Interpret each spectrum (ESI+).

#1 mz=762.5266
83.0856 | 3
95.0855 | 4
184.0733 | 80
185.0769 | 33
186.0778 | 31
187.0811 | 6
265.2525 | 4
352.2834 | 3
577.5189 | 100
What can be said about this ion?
phosphatidylserine; PS 34:1; C40H76NO10P; [M+H]+. Eluted at 7.9 min. Energy setting: 22.5.
Peak assignments: m/z 577.5189 C37H69O4+ loss of C3H8NO6P

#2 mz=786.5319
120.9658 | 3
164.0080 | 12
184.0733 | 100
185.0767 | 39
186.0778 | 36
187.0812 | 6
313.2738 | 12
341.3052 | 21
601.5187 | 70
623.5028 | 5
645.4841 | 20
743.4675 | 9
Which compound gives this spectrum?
[M+H]+ of PS 36:3, C42H76NO10P. Eluted at 7.9 min. Energy setting: 22.5.
Peak assignments: m/z 184.0733 C5H15NO4P+; m/z 313.2738 C19H37O3+; m/z 341.3052 C21H41O3+; m/z 601.5187 C39H69O4+ loss of C3H8NO6P; m/z 645.4841 C36H70O7P+ loss of C6H7NO3

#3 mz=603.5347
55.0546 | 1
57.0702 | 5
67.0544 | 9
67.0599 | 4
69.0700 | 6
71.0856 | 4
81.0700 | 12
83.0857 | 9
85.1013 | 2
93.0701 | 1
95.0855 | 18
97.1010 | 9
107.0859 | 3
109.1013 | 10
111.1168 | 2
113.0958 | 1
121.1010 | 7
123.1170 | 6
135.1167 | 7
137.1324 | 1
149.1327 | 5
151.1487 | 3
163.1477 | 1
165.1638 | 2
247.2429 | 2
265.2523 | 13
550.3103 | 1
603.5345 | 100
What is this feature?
The ion is C39H71O4+. Eluted at 7.9 min. Energy setting: 22.5.
Peak assignments: m/z 55.0546 C4H7+; m/z 57.0702 C4H9+; m/z 67.0544 C5H7+; m/z 69.0700 C5H9+; m/z 71.0856 C5H11+; m/z 81.0700 C6H9+; m/z 83.0857 C6H11+; m/z 85.1013 C6H13+; m/z 93.0701 C7H9+; m/z 95.0855 C7H11+; m/z 97.1010 C7H13+; m/z 107.0859 C8H11+; m/z 109.1013 C8H13+; m/z 111.1168 C8H15+; m/z 113.0958 C7H13O+; m/z 121.1010 C9H13+; m/z 123.1170 C9H15+; m/z 135.1167 C10H15+; m/z 137.1324 C10H17+; m/z 149.1327 C11H17+; m/z 151.1487 C11H19+; m/z 163.1477 C12H19+; m/z 165.1638 C12H21+; m/z 247.2429 C18H31+; m/z 265.2523 C18H33O+; m/z 603.5345 precursor

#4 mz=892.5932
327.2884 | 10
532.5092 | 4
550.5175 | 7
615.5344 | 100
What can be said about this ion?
Lipid: PI 37:3 (C46H83O13P, [M+NH4]+). Eluted at 7.9 min. Energy setting: 22.5.
Peak assignments: m/z 327.2884 C20H39O3+; m/z 532.5092 C35H66NO2+; m/z 550.5175 C35H68NO3+; m/z 615.5344 C40H71O4+

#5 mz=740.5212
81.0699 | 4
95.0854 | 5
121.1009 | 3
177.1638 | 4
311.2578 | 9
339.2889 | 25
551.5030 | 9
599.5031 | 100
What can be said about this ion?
phosphatidylethanolamine; PE 36:4; C41H74NO8P; [M+H]+. Only the total of carbons and double bonds is known. Eluted at 7.9 min. Energy setting: 22.5.
Peak assignments: m/z 95.0854 C7H11+; m/z 311.2578 C19H35O3+; m/z 339.2889 C21H39O3+; m/z 551.5030 C35H67O4+ loss of C6H8NO4P; m/z 599.5031 C39H67O4+ loss of C2H8NO4P

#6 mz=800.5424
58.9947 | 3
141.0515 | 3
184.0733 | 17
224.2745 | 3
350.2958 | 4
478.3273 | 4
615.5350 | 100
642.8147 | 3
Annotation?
[M+H]+ of PS 37:3, C43H78NO10P (rule-based lipid annotation). Eluted at 7.9 min. Energy setting: 22.5.
Peak assignments: m/z 615.5350 C40H71O4+ loss of C3H8NO6P

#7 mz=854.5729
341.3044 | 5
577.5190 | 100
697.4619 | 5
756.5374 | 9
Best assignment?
C43H85NO13P+; most likely C43H81O13P as [M+NH4]+. No structure assigned. Class: Glycerophospholipids. Eluted at 7.9 min. Energy setting: 22.5.
Peak assignments: m/z 341.3044 C21H41O3+; m/z 577.5190 C37H69O4+; m/z 697.4619 C35H70O11P+ loss of C8H15NO2; m/z 756.5374 C38H79NO11P+ loss of C5H6O2

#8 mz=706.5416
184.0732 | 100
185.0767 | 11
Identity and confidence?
C38H77NO8P+; most likely C38H76NO8P as [M+H]+. No structure assigned. Class: Glycerophospholipids. Eluted at 8.0 min. Energy setting: 22.5.
Peak assignments: m/z 184.0732 C5H15NO4P+

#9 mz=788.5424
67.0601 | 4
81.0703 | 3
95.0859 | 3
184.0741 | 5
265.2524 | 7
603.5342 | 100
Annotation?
The ion is C42H79NO10P+. Eluted at 8.0 min. Energy setting: 22.5.
Peak assignments: m/z 184.0741 C5H15NO4P+; m/z 265.2524 C18H33O+; m/z 603.5342 C39H71O4+ loss of C3H8NO6P

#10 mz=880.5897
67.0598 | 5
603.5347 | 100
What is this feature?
Fragments are those of a phosphatidylinositol. Mass fits PI 36:2, C45H83O13P, as [M+NH4]+. Only the total of carbons and double bonds is known. Eluted at 8.0 min. Energy setting: 22.5.
Peak assignments: m/z 603.5347 C39H71O4+

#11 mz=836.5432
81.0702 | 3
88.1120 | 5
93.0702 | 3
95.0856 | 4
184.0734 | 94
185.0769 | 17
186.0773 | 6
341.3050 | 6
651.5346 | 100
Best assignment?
[M+H]+ of PS 40:6, C46H78NO10P (rule-based lipid annotation). Eluted at 8.0 min. Energy setting: 22.5.
Peak assignments: m/z 88.1120 C5H14N+; m/z 95.0856 C7H11+; m/z 341.3050 C21H41O3+

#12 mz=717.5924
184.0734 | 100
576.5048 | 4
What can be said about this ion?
C40H82N2O6P+; most likely C40H81N2O6P as [M+H]+. No structure assigned. Class: Sphingolipids. Eluted at 8.0 min. Energy setting: 22.5.
Peak assignments: m/z 184.0734 C5H15NO4P+

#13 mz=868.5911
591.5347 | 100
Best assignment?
Level 3: PI 35:1 | C44H83O13P | [M+NH4]+. Eluted at 8.0 min. Energy setting: 22.5.
Peak assignments: m/z 591.5347 C38H71O4+

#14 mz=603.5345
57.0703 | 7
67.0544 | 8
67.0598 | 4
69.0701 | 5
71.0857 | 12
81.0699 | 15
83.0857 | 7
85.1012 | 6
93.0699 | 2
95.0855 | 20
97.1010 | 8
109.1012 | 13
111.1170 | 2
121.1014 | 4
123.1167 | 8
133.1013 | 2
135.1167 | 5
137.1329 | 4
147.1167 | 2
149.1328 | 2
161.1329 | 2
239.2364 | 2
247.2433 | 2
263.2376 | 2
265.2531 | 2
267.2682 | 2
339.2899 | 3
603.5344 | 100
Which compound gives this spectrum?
The ion is C39H71O4+. Class: Glycerolipids. Eluted at 8.0 min. Energy setting: 22.5.
Peak assignments: m/z 57.0703 C4H9+; m/z 67.0544 C5H7+; m/z 69.0701 C5H9+; m/z 71.0857 C5H11+; m/z 81.0699 C6H9+; m/z 83.0857 C6H11+; m/z 85.1012 C6H13+; m/z 93.0699 C7H9+; m/z 95.0855 C7H11+; m/z 97.1010 C7H13+; m/z 109.1012 C8H13+; m/z 111.1170 C8H15+; m/z 121.1014 C9H13+; m/z 123.1167 C9H15+; m/z 133.1013 C10H13+; m/z 135.1167 C10H15+; m/z 137.1329 C10H17+; m/z 147.1167 C11H15+; m/z 149.1328 C11H17+; m/z 161.1329 C12H17+; m/z 239.2364 C16H31O+; m/z 247.2433 C18H31+; m/z 263.2376 C18H31O+; m/z 265.2531 C18H33O+; m/z 267.2682 C18H35O+; m/z 339.2899 C21H39O3+; m/z 603.5344 precursor

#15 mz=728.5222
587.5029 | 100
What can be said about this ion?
The ion is C40H75NO8P+. Class: Glycerophospholipids. Eluted at 8.0 min. Energy setting: 22.5.
Peak assignments: m/z 587.5029 C38H67O4+ loss of C2H8NO4P

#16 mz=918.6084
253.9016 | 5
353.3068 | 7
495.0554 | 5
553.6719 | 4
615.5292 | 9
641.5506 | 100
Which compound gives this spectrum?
[M+NH4]+ of PI 39:4, C48H85O13P (rule-based lipid annotation). Eluted at 8.1 min. Energy setting: 22.5.
Peak assignments: m/z 353.3068 C22H41O3+; m/z 641.5506 C42H73O4+

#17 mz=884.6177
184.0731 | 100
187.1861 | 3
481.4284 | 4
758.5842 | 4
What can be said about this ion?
Level 3: PC 44:9 | C52H86NO8P | [M+H]+. Eluted at 8.1 min. Energy setting: 22.5.
Peak assignments: m/z 184.0731 C5H15NO4P+

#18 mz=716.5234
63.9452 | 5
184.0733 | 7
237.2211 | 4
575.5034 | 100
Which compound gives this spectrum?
The ion is C39H75NO8P+. Class: Glycerophospholipids. Eluted at 8.1 min. Energy setting: 22.5.
Peak assignments: m/z 184.0733 C5H15NO4P+; m/z 575.5034 C37H67O4+ loss of C2H8NO4P

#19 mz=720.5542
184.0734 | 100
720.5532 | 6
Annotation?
[M+H]+ of PC 31:0, C39H78NO8P. Eluted at 8.1 min. Energy setting: 22.5.
Peak assignments: m/z 184.0734 C5H15NO4P+; m/z 720.5532 precursor

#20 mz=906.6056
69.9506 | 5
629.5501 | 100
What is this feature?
PI 38:3, C47H85O13P, [M+NH4]+; phosphatidylinositol by its class-specific fragments. Eluted at 8.1 min. Energy setting: 22.5.
Peak assignments: m/z 629.5501 C41H73O4+

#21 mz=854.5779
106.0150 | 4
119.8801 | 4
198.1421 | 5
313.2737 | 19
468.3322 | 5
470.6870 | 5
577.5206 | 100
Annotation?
[M+NH4]+ of PI 34:1, C43H81O13P (rule-based lipid annotation). Sum composition; the individual chains are not resolved. Eluted at 8.1 min. Energy setting: 22.5.
Peak assignments: m/z 313.2737 C19H37O3+; m/z 468.3322 C26H46NO6+; m/z 577.5206 C37H69O4+

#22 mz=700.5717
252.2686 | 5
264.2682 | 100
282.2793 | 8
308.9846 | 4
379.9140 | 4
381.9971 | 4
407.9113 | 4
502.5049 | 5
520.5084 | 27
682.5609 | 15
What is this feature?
Level 3: HexCer 18:1;O2/16:0 | C40H77NO8 | [M+H]+. Eluted at 8.1 min. Energy setting: 22.5.
Peak assignments: m/z 252.2686 C17H34N+; m/z 264.2682 C18H34N+; m/z 282.2793 C18H36NO+; m/z 520.5084 C34H66NO2+ loss of C6H12O6; m/z 682.5609 C40H76NO7+ loss of H2O

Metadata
Species: Homo sapiens
MS platform: Thermo Q Exactive Orbitrap
Run details: treatment: desaturase inhibitor; material: HepG2 cells; time: 24 h; strain: HepG2; method: Reversed phase; Acquity CSH C18 (100 x 2.1mm, 1.7um)
Data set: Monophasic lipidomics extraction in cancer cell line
